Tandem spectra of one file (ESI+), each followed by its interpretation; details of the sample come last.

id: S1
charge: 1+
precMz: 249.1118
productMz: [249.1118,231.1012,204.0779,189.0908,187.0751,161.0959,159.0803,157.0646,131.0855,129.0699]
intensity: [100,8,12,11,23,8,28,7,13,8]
ann: ["C14H17O4+ (precursor)","C14H15O3+ (H2O lost)","C12H12O3+•","C12H13O2+ (C2H4O2 lost)","C12H11O2+ (C2H6O2 lost)","C11H13O+ (C3H4O3 lost)","C11H11O+ (C3H6O3 lost)","C11H9O+ (C3H8O3 lost)","C10H11+","C10H9+"]
Annotation: Composition C14H17O4+; not identified further. Estimated probability 1.00. tR 177 s.

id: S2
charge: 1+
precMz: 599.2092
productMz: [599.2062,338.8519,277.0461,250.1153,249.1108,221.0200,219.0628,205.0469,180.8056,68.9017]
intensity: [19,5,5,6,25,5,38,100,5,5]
ann: ["C29H36NaO12+ (precursor)",null,null,null,"C12H18NaO4+",null,"C10H12NaO4+","C9H10NaO4+",null,null]
Annotation: C29H36NaO12+; most likely C29H36O12 as [M+Na]+. No structure assigned. Estimated probability 0.95. tR 178 s.

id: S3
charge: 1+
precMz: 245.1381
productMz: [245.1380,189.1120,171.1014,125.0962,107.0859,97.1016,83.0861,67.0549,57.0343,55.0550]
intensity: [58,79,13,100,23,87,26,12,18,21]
ann: ["C12H21O5+ (precursor)","C9H17O4+ (C3H4O lost)","C9H15O3+ (C3H6O2 lost)","C8H13O+","C8H11+","C7H13+","C6H11+","C5H7+","C3H5O+","C4H7+"]
Annotation: Level 3: related to the [M+H]+ ion of Diethyl 2-methyl-3-oxosuccinate, CCOC(=O)C(=O)C(C)C(=O)OCC, with +C3H6 (+42.0470 Da). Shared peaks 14, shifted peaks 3. That gives C12H20O5 ([M+H]+). Treat the relationship as a lead only. tR 180 s.

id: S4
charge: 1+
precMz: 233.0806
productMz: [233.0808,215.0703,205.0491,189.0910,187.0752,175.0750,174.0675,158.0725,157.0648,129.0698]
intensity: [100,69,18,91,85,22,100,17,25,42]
ann: ["C13H13O4+ (precursor)","C13H11O3+ (H2O lost)","C11H9O4+ (C2H4 lost)","C12H13O2+ (CO2 lost)","C12H11O2+ (CH2O2 lost)","C11H11O2+ (C2H2O2 lost)","C11H10O2+•","C11H10O+•","C11H9O+ (C2H4O3 lost)","C10H9+"]
Annotation: C13H13O4+; most likely C13H12O4 as [M+H]+. No structure assigned. Estimated probability 0.93. tR 182 s.

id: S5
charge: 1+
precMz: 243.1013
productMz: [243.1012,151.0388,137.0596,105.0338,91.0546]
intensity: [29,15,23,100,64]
ann: ["C15H15O3+ (precursor)","C8H7O3+ (C7H8 lost)","C8H9O2+","C7H5O+","C7H7+"]
Annotation: Composition C15H15O3+; not identified further. Estimated probability 1.00. tR 183 s.

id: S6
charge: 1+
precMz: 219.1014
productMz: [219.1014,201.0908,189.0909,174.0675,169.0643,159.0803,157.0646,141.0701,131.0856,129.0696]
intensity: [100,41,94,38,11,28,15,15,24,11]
ann: ["C13H15O3+ (precursor)","C13H13O2+ (H2O lost)","C12H13O2+ (CH2O lost)","C11H10O2+•","C12H9O+ (CH6O2 lost)","C11H11O+ (C2H4O2 lost)","C11H9O+ (C2H6O2 lost)","C11H9+ (C2H6O3 lost)","C10H11+ (C3H4O3 lost)","C10H9+ (C3H6O3 lost)"]
Annotation: Composition C13H15O3+; not identified further. Estimated probability 1.00. tR 184 s.

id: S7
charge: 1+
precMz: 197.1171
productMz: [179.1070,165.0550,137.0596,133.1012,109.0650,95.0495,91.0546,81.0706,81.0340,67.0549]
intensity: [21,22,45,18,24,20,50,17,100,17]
ann: ["C11H15O2+ (H2O lost)",null,"C8H9O2+ (C3H8O lost)","C10H13+ (CH2O2 + H2O lost)","C7H9O+ (C4H8O2 lost)","C6H7O+","C7H7+","C6H9+","C5H5O+","C5H7+"]
Annotation: Composition C11H17O3+; not identified further. Estimated probability 1.00. tR 184 s.

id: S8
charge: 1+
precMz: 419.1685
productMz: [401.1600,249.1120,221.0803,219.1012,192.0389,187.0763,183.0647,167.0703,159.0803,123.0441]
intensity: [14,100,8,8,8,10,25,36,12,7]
ann: ["C22H25O7+ (H2O lost)","C14H17O4+",null,"C13H15O3+",null,"C12H11O2+","C9H11O4+","C9H11O3+","C11H11O+","C7H7O2+"]
Annotation: Composition C22H27O8+; not identified further. Estimated probability 1.00. tR 185 s.
Ranked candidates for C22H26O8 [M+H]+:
syringaresinol, COc1cc(C2OCC3C(c4cc(OC)c(O)c(OC)c4)OCC23)cc(OC)c1O (0.30)
COc1cc2c(c(OC)c1O)C1c3c(cc(OC)c(O)c3OC)OCC(C2)C1CO (0.07)
COc1cc2c(c(OC)c1O)OCC1Cc3cc(OC)c(O)c(OC)c3C2C1CO (0.04)
other (0.59)

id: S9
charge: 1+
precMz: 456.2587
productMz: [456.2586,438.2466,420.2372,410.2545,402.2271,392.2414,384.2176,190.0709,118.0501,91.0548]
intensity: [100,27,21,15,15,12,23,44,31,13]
ann: ["C23H38NO8+ (precursor)",null,null,"C22H36NO6+ (CH2O2 lost)",null,null,"C23H30NO4+ (H8O4 lost)","C7H12NO5+","C4H8NO3+","C7H7+"]
Annotation: Composition C23H38NO8+; not identified further. Estimated probability 0.90. tR 185 s.

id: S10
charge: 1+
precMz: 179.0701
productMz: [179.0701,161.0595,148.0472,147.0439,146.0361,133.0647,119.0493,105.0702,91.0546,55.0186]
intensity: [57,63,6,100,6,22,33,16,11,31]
ann: ["C10H11O3+ (precursor)","C10H9O2+ (H2O lost)",null,"C9H7O2+ coumaroyl acylium",null,"C9H9O+ (CH2O2 lost)","C8H7O+ (C2H4O2 lost)","C8H9+ (C2H2O3 lost)","C7H7+ benzyl/tropylium","C3H3O+"]
Annotation: Coniferyl aldehyde, C10H10O3, [M+H]+, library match (level 2). SMILES c1(C=CC=O)ccc(O)c(OC)c1. Belongs to Benzenoids / Phenols. tR 186 s.

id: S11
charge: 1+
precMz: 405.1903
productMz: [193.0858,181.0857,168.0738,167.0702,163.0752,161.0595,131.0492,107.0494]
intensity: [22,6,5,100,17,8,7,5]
ann: ["C11H13O3+","C10H13O3+",null,"C9H11O3+","C10H11O2+","C10H9O2+","C9H7O+","C7H7O+"]
Annotation: Composition C22H29O7+; not identified further. Estimated probability 1.00. tR 189 s.

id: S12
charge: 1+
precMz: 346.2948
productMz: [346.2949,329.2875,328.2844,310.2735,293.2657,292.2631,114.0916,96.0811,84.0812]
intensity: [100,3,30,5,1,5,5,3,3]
ann: ["C19H40NO4+ (precursor)",null,"C19H38NO3+ (H2O lost)",null,null,null,"C6H12NO+","C6H10N+","C5H10N+"]
Annotation: C19H40NO4+; most likely C19H39NO4 as [M+H]+. No structure assigned. Estimated probability 0.91. tR 189 s.

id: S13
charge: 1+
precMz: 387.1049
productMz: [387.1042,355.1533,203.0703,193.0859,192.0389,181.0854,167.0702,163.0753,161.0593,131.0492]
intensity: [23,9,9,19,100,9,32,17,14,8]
ann: ["C18H20NaO8+ (precursor)",null,"C12H11O3+","C11H13O3+","C8H9NaO4+•","C10H13O3+","C9H11O3+","C10H11O2+","C10H9O2+","C9H7O+"]
Annotation: C18H20NaO8+; most likely C18H20O8 as [M+Na]+. No structure assigned. Estimated probability 0.96. tR 190 s.

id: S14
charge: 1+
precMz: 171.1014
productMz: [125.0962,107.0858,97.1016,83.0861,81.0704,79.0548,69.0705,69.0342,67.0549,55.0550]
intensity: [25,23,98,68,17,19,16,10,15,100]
ann: ["C8H13O+ (CH2O2 lost)","C8H11+ (CH2O2 + H2O lost)","C7H13+ (C2H2O3 lost)","C6H11+ (C3H4O3 lost)","C6H9+ (C3H6O3 lost)","C6H7+ (C3H8O3 lost)","C5H9+","C4H5O+","C5H7+","C4H7+"]
Annotation: Composition C9H15O3+; not identified further. Class: Lactones. Estimated probability 1.00. tR 194 s.

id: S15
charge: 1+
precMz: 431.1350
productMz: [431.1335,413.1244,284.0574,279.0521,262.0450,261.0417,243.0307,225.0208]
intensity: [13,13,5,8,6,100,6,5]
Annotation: Unassigned. tR 194 s.

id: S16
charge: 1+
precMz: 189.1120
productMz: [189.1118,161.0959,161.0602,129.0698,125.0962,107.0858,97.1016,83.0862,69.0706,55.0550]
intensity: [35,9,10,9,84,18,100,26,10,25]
ann: ["C9H17O4+ (precursor)",null,null,null,"C8H13O+ (CH2O2 + H2O lost)","C8H11+ (CH6O4 lost)","C7H13+ (C2H4O4 lost)","C6H11+","C5H9+","C4H7+"]
Annotation: C9H17O4+; most likely C9H16O4 as [M+H]+. No structure assigned. Class: Fatty Acyls. Estimated probability 0.94. tR 194 s.
Ranked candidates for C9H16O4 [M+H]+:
Azelaic acid, O=C(O)CCCCCCCC(=O)O (0.25)
3-ethylheptanedioic acid, CCC(CCCC(=O)O)CC(=O)O (0.03)
3,4-dimethylheptanedioic acid, CC(CCC(=O)O)C(C)CC(=O)O (0.03)
other (0.69)

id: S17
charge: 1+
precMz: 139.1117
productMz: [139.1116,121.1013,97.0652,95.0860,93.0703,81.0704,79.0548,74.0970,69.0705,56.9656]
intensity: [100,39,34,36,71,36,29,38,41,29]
ann: ["C9H15O+ (precursor)","C9H13+ (H2O lost)","C6H9O+ (C3H6 lost)","C7H11+ (C2H4O lost)","C7H9+ (C2H6O lost)","C6H9+ (C3H6O lost)","C6H7+ (C3H8O lost)",null,"C5H9+ (C4H6O lost)",null]
Annotation: Composition C9H15O+; not identified further. Estimated probability 1.00. tR 199 s.
Ranked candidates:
Trans,cis-2,6-Nonadienal, CCC=CCCC=CC=O as [M+H]+ (0.10)
4-Hydroxynonenal, CCCCCC(O)C=CC=O as [M+H-H2O]+ (0.05)
2-prop-2-enylcyclohexan-1-one, C=CCC1CCCCC1=O as [M+H]+ (0.03)
other (0.82)

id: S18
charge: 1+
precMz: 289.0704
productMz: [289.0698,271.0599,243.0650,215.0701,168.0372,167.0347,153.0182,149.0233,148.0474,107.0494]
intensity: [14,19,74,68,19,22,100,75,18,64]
ann: ["C15H13O6+ (precursor)","C15H11O5+ (H2O lost)","C14H11O4+ (CH2O2 lost)","C13H11O3+ (C2H2O3 lost)",null,"C8H7O4+","C7H5O4+","C8H5O3+",null,"C7H7O+"]
Annotation: C15H12O6, seen as [M+H]+. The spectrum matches Dihydrokaempferol, O=C1c2c(O)cc(O)cc2OC(c2ccc(O)cc2)C1O (MSI level 2). Belongs to Phenylpropanoids and polyketides / Flavonoids. tR 201 s.

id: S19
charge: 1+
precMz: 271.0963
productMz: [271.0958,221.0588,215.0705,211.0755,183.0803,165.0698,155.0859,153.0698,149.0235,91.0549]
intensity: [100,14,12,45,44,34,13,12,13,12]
ann: ["C16H15O4+ (precursor)",null,"C13H11O3+ (C3H4O lost)","C14H11O2+ (C2H4O2 lost)","C13H11O+ (C3H4O3 lost)","C13H9+","C12H11+","C12H9+","C8H5O3+","C7H7+"]
Annotation: C16H15O4+; most likely C16H14O4 as [M+H]+. No structure assigned. Class: Stilbenes. Estimated probability 0.90. tR 201 s.
Ranked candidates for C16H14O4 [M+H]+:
COc1cc(C=Cc2ccc(O)c(C=O)c2)ccc1O (0.12)
COc1cc(C=Cc2ccc(O)cc2)cc(C=O)c1O (in silico) (0.05)
other (0.83)

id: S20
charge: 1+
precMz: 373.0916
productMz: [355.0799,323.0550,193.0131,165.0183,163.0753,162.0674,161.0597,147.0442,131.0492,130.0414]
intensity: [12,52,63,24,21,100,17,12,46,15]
ann: [null,"C18H11O6+ (CH6O2 lost)","C9H5O5+","C8H5O4+","C10H11O2+","C10H10O2+•","C10H9O2+","C9H7O2+","C9H7O+","C9H6O+•"]
Annotation: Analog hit: Cleomiscosin A | COc1cc(C2Oc3c(OC)cc4ccc(=O)oc4c3OC2CO)ccc1O | [M+H]+ | delta -14.0157 | -CH2. (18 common, 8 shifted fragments) That gives C19H16O8 ([M+H]+). Suggests one CH2 fewer (demethylated form or lower homolog). The link is tentative. tR 202 s.

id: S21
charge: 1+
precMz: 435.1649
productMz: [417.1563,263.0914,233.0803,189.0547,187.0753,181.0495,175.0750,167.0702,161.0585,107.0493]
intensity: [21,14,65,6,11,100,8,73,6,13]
ann: ["C22H25O8+ (H2O lost)","C14H15O5+",null,"C11H9O3+","C12H11O2+","C9H9O4+","C11H11O2+","C9H11O3+",null,"C7H7O+"]
Annotation: C22H27O9+; most likely C22H26O9 as [M+H]+. No structure assigned. Class: Furanoid lignans. Estimated probability 0.98. tR 207 s.
Ranked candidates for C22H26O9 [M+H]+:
Ciwujiatone, COc1cc(C(=O)C2COC(c3cc(OC)c(O)c(OC)c3)C2CO)cc(OC)c1O (0.45)
COc1cc(C2OCC3C2COC3(O)c2cc(OC)c(O)c(OC)c2)cc(OC)c1O (in silico) (0.03)
other (0.52)

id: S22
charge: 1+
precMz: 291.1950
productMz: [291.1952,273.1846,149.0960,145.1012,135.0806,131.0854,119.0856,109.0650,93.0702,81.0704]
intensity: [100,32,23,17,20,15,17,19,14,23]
ann: ["C18H27O3+ (precursor)","C18H25O2+ (H2O lost)","C10H13O+","C11H13+","C9H11O+","C10H11+","C9H11+","C7H9O+","C7H9+","C6H9+"]
Annotation: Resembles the [M+H-H2O]+ spectrum of FA 18:3;O2 (m/z 293.2111); the precursor differs by -H2. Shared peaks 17, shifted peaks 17. That gives C18H27O3+. The formula is firmer than the structure. tR 211 s.

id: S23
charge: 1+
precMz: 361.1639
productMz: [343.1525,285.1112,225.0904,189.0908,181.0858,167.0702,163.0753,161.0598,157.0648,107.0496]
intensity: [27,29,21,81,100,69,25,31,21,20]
ann: [null,null,null,"C12H13O2+","C10H13O3+","C9H11O3+","C10H11O2+","C10H9O2+","C11H9O+","C7H7O+"]
Annotation: Composition C20H25O6+; not identified further. Estimated probability 1.00. tR 212 s.

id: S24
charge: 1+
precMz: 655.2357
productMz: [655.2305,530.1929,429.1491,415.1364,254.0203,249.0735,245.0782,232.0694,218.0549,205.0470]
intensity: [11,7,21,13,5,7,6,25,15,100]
ann: ["C32H40NaO13+ (precursor)",null,null,"C20H24NaO8+",null,"C11H14NaO5+","C12H14NaO4+",null,"C10H11NaO4+•","C9H10NaO4+"]
Annotation: C32H40NaO13+; most likely C32H40O13 as [M+Na]+. No structure assigned. Estimated probability 0.97. tR 213 s.
Ranked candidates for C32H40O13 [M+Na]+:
COc1cc(C(O)C(CO)Oc2c(OC)cc(C(O)C(CO)Oc3c(OC)cc(C=CCO)cc3OC)cc2OC)ccc1O (in silico) (0.08)
COc1cc(C(O)C(CO)Oc2c(OC)cc(C=CCO)cc2OC)ccc1OC(CO)C(O)c1cc(OC)c(O)c(OC)c1 (in silico) (0.03)
other (0.89)

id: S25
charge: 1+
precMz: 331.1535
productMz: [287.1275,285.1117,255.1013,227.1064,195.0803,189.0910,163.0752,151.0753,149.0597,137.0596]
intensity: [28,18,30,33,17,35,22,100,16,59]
ann: ["C17H19O4+ (C2H4O lost)",null,"C16H15O3+ (C3H8O2 lost)","C15H15O2+","C14H11O+","C12H13O2+","C10H11O2+","C9H11O2+","C9H9O2+","C8H9O2+"]
Annotation: C19H23O5+; most likely C19H22O5 as [M+H]+. No structure assigned. Estimated probability 0.95. tR 214 s.

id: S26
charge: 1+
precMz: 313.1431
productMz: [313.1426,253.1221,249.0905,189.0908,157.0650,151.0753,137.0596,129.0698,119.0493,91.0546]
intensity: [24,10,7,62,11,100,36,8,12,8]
ann: ["C19H21O4+ (precursor)","C17H17O2+ (C2H4O2 lost)",null,"C12H13O2+","C11H9O+","C9H11O2+","C8H9O2+","C10H9+","C8H7O+","C7H7+"]
Annotation: Composition C19H21O4+; not identified further. Estimated probability 1.00. tR 214 s.

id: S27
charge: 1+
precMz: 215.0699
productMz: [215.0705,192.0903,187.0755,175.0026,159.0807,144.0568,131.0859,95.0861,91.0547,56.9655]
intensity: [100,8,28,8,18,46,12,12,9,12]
ann: ["C13H11O3+ (precursor)",null,"C12H11O2+ (CO lost)",null,"C11H11O+ (C2O2 lost)","C10H8O+•","C10H11+ (C3O3 lost)",null,"C7H7+",null]
Annotation: C13H11O3+; most likely C13H10O3 as [M+H]+. No structure assigned. Estimated probability 0.91. tR 222 s.

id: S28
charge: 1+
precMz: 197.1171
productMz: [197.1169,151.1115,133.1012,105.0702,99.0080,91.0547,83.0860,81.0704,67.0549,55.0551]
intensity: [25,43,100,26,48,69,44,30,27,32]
ann: ["C11H17O3+ (precursor)","C10H15O+ (CH2O2 lost)","C10H13+ (CH2O2 + H2O lost)","C8H9+ (C3H8O3 lost)","C4H3O3+ (C7H14 lost)","C7H7+","C6H11+","C6H9+","C5H7+","C4H7+"]
Annotation: Composition C11H17O3+; not identified further. Estimated probability 0.99. tR 223 s.

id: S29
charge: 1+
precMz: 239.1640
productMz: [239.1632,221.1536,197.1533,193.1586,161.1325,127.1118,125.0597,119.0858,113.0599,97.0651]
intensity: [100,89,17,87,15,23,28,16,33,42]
ann: ["C14H23O3+ (precursor)","C14H21O2+ (H2O lost)","C12H21O2+ (C2H2O lost)","C13H21O+ (CH2O2 lost)","C12H17+ (C2H6O3 lost)","C8H15O+","C7H9O2+","C9H11+","C6H9O2+","C6H9O+"]
Annotation: Composition C14H23O3+; not identified further. Estimated probability 1.00. tR 224 s.
Ranked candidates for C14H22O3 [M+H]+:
3,4-Dimethyl-5-pentyl-2-furanpropanoic acid, CCCCCc1oc(CCC(=O)O)c(C)c1C (0.07)
other (0.93)

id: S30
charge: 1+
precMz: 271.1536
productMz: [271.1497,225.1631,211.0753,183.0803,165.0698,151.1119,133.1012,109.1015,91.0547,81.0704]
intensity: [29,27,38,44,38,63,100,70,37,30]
ann: [null,null,null,"C13H11O+ (CH12O4 lost)",null,"C10H15O+","C10H13+","C8H13+","C7H7+","C6H9+"]
Annotation: Composition C14H23O5+; not identified further. Estimated probability 0.93. tR 227 s.

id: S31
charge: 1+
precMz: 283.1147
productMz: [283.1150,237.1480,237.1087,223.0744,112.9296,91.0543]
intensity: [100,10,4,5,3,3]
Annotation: Not annotated. tR 227 s.

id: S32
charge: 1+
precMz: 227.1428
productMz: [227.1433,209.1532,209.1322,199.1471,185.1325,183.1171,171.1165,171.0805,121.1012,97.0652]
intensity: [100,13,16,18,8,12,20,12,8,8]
ann: ["C16H19O+ (precursor)",null,"C16H17+ (H2O lost)",null,"C14H17+ (C2H2O lost)","C14H15+ (C2H4O lost)","C13H15+ (C3H4O lost)","C12H11O+ (C4H8 lost)","C9H13+","C6H9O+"]
Annotation: Composition C16H19O+; not identified further. Estimated probability 0.99. tR 229 s.

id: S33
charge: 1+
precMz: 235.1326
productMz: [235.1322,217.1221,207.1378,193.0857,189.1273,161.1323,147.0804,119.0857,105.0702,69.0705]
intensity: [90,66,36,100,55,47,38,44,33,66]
ann: ["C14H19O3+ (precursor)","C14H17O2+ (H2O lost)","C13H19O2+ (CO lost)","C11H13O3+ (C3H6 lost)","C13H17O+ (CH2O2 lost)","C12H17+ (C2H2O3 lost)","C10H11O+ (C4H8O2 lost)","C9H11+","C8H9+","C5H9+"]
Annotation: Composition C14H19O3+; not identified further. Estimated probability 1.00. tR 231 s.
Ranked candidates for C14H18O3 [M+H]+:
CC(C)=CCCC1=CCC2C(=O)OC(=O)C2C1 (0.18)
CC(C)=CC1CC(C)C(C)C2=C1C(=O)OC2=O (0.11)
CC(C)C12CCC(C)(CC1)C1=C2C(=O)OC1=O (0.07)
CC(C)C12C(=O)OC(=O)C1=C1CCC2(C)CC1 (0.06)
CC(C)=CCC1C(C)=CCC2C(=O)OC(=O)C21 (0.05)
other (0.53)

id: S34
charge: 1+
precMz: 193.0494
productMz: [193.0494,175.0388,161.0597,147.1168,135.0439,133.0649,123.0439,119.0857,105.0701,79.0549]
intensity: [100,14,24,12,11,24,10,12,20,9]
ann: ["C10H9O4+ (precursor)","C10H7O3+ (H2O lost)",null,null,"C8H7O2+ (C2H2O2 lost)",null,"C7H7O2+ (C3H2O2 lost)",null,"C8H9+ (C2O4 lost)","C6H7+"]
Annotation: Composition C10H9O4+; not identified further. Estimated probability 0.99. tR 231 s.

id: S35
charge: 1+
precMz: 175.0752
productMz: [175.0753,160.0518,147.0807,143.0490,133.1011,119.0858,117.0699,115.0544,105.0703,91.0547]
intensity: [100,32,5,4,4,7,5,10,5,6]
ann: ["C11H11O2+ (precursor)","C10H8O2+•","C10H11O+ (CO lost)","C10H7O+ (CH4O lost)",null,"C9H11+ (C2O2 lost)","C9H9+ (C2H2O2 lost)","C9H7+ (C2H4O2 lost)","C8H9+ (C3H2O2 lost)","C7H7+ (C4H4O2 lost)"]
Annotation: Composition C11H11O2+; not identified further. Estimated probability 1.00. tR 233 s.

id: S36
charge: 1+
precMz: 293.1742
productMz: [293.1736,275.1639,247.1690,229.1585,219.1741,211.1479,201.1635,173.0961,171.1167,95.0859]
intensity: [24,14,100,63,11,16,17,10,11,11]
ann: ["C17H25O4+ (precursor)","C17H23O3+ (H2O lost)","C16H23O2+ (CH2O2 lost)","C16H21O+ (CH2O2 + H2O lost)","C15H23O+ (C2H2O3 lost)","C16H19+ (CH6O4 lost)","C15H21+ (C2H4O4 lost)","C12H13O+","C13H15+","C7H11+"]
Annotation: C17H25O4+; most likely C17H24O4 as [M+H]+. No structure assigned. Estimated probability 0.97. tR 241 s.
Ranked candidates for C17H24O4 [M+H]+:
Aquilarabietic acid K, CC1(C(=O)O)CCCC2(C)C3CCC(=O)CC3C(=O)CC12 (0.40)
CC1(C(=O)O)CCCC2(C)C1CCC13OC1C(=O)CCC23 (0.06)
CC1(C(=O)O)CCCC2(C)C1CCC1=CC(=O)CCC12O (0.05)
other (0.49)

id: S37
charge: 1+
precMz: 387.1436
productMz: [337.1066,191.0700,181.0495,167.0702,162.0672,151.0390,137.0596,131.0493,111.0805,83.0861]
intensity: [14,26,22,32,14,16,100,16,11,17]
ann: [null,"C11H11O3+","C9H9O4+","C9H11O3+","C10H10O2+•","C8H7O3+","C8H9O2+","C9H7O+","C7H11O+","C6H11+"]
Annotation: Composition C21H23O7+; not identified further. Estimated probability 1.00. tR 242 s.

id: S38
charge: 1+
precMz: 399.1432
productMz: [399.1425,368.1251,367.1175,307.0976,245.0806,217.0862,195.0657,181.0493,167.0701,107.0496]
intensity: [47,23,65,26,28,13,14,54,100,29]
ann: ["C22H23O7+ (precursor)",null,"C21H19O6+ (CH4O lost)","C19H15O4+ (C3H8O3 lost)","C14H13O4+","C13H13O3+","C10H11O4+","C9H9O4+","C9H11O3+","C7H7O+"]
Annotation: Composition C22H23O7+; not identified further. Estimated probability 0.99. tR 243 s.
Ranked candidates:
COc1cc(C=C2C(=O)OCC2Cc2cc(OC)c(O)c(OC)c2)cc(OC)c1O as [M+H-H2O]+ (in silico) (0.08)
Ciwujiatone, COc1cc(C(=O)C2COC(c3cc(OC)c(O)c(OC)c3)C2CO)cc(OC)c1O as [M+H-2H2O]+ (0.07)
other (0.85)

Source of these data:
Instrument: Q Exactive
Run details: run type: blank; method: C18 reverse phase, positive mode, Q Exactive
Project: ONR Primary - Stool and Plasma
Accession: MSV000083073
